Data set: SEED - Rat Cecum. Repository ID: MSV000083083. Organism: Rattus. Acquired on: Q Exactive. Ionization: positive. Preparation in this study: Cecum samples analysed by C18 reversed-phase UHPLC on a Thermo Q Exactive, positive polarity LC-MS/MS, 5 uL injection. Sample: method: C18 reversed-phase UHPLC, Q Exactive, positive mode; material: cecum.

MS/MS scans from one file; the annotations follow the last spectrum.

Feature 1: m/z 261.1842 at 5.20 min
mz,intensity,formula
261.1842,999,C17H25O2+ precursor
147.1169,450,C11H15+
201.1640,386,C15H21+
133.1013,369,C10H13+
119.0855,311,C9H11+
243.1745,284,C17H23O+
107.0853,269,C8H11+
145.1007,264,C11H13+
105.0699,155,C8H9+
95.0852,113,C7H11+
161.1329,107,C12H17+
159.1166,103,C12H15+
81.0700,100,C6H9+
199.1487,93,C15H19+
Feature 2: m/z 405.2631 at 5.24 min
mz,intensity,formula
405.2641,999,C24H37O5+ precursor
135.1167,280,C10H15+
159.1158,132,C12H15+
105.0698,108,C8H9+
175.1104,95,
121.1011,92,C9H13+
147.1172,82,C11H15+
271.9922,82,
95.0854,72,C7H11+
136.8730,66,
60.0489,57,
Feature 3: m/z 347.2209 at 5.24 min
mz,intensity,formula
347.2210,999,C21H31O4+ precursor
85.0648,608,C5H9O+
269.1893,244,C19H25O+
311.2019,78,
120.0140,63,
81.0698,56,C6H9+
54.9444,53,

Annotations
1 (261.1842): Composition C17H25O2+; not identified further.
2 (405.2631): Composition C24H37O5+; not identified further.
Ranked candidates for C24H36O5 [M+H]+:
CC(=O)OC1CCC2(C)C(CCC34CC5CC(OC5(C)C3OC(C)=O)C24)C1(C)C, p=0.09
CC(=O)OC1CC2CC3(CCC4C(C)(C)C(OC(C)=O)CCC4(C)C13)C(=O)C2C, p=0.05
CC(=O)OCC1(C)CCCC2(C)C1CCC13CC(CC(OC(C)=O)C21)C1(C)OC31, p=0.05
something else, p=0.81
3 (347.2209): C21H31O4+; most likely C21H30O4 as [M+H]+. No structure assigned.
Ranked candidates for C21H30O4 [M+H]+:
CC(=O)C1CCC2C3=CC(=O)C4CC(O)C(O)CC4(C)C3CCC12C, p=0.07
CC(=O)C1CCC2C3C(=O)C=C4CC(O)CCC4(C)C3C(O)CC12C, p=0.07
6beta,11alpha-Dihydroxyprogesterone, CC(=O)C1CCC2C3CC(O)C4=CC(=O)CCC4(C)C3C(O)CC12C, p=0.06
CC(=O)C1CCC2C3CC(O)C4=CC(=O)CCC4(C)C3(O)CCC12C, p=0.06
CC(=O)C1CCC2C3CC(O)C4=CC(=O)CC(O)C4(C)C3CCC12C, p=0.03
something else, p=0.71
